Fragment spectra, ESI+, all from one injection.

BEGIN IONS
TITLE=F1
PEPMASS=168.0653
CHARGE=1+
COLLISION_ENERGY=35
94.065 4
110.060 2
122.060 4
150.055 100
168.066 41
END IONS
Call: Likely formula C8H9NO3 ([M+H]+, ion C8H10NO3+). Likely class: Pyridines and derivatives. (p = 0.99). Retention 3.1 min.
Peaks:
- m/z 168.066 precursor
- m/z 150.055 C8H8NO2+ (H2O lost)
Chance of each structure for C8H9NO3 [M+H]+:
- Pyridoxal, Cc1ncc(CO)c(C=O)c1O: 15%
- not listed: 85%

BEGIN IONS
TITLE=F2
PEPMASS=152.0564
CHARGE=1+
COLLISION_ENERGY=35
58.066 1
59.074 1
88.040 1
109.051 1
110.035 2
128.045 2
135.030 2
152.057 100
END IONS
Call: Composition C5H6N5O+; not identified further. Likely class: Imidazopyrimidines. (p = 1.00). Retention 5.7 min.
Peaks:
- m/z 152.057 precursor
- m/z 135.030 C5H3N4O+ (NH3 lost)
- m/z 110.035 C4H4N3O+ (CH2N2 lost)
- m/z 109.051 C4H5N4+ (HNCO lost)

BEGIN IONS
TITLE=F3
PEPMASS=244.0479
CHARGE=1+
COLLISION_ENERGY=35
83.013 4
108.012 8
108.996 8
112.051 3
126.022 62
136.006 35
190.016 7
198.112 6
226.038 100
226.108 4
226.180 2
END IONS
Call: Likely formula C6H13NO7S ([M+H]+, ion C6H14NO7S+). (p = 0.99). Retention 6.7 min.
Peaks:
- m/z 226.038 C6H12NO6S+ (H2O lost)
- m/z 190.016 C6H8NO4S+ (3 H2O lost)
- m/z 136.006 C3H6NO3S+ (C3H8O4 lost)
- m/z 126.022 C2H8NO3S+ (C4H6O4 lost)
- m/z 108.996 C2H5O3S+ (C4H9NO4 lost)
- m/z 108.012 C2H6NO2S+ (C4H8O5 lost)
Chance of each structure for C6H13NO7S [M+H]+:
- O=C(NCCS(=O)(=O)O)C(O)C(O)CO (in silico): 21%
- not listed: 79%

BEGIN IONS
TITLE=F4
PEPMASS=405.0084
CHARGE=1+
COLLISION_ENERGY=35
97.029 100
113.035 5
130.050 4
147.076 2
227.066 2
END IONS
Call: Level 2: Uridine 5'-diphosphate | C9H14N2O12P2 | [M+H]+ | O1C(COP(=O)(O)OP(=O)(O)O)C(O)C(O)C1n1ccc(=O)[nH]c1=O. Class: Pyrimidine nucleotides. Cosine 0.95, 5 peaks. Retention 9.4 min.
Peaks:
- m/z 113.035 C4H5N2O2+ (*n1ccc(=O)[nH]c1=O)
- m/z 97.029 C5H5O2+

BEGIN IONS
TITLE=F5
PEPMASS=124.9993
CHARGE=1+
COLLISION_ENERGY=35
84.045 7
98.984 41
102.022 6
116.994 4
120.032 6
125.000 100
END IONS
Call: Composition C4H6KO2+; not identified further. Another ion of the same compound would help confirm this. (p = 0.96). Retention 8.0 min.
Peaks:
- m/z 125.000 precursor
- m/z 98.984 C2H4KO2+ (C2H2 lost)

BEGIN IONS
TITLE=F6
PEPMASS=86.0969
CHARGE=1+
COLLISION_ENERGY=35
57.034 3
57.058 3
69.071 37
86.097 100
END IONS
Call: Composition C5H12N+; not identified further. (p = 1.00). Retention 4.6 min.
Peaks:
- m/z 86.097 precursor
- m/z 69.071 C5H9+ (NH3 lost)

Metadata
Species: Mus musculus
Acquired on: Thermo Q Exactive Orbitrap
Time: embryonic day 12
Material: fetal brain
Genotype: wild type dam
Treatment: 13C-glucose infusion of dam for 3 hours
Health: normal pregnancy (euglycemic)
Title: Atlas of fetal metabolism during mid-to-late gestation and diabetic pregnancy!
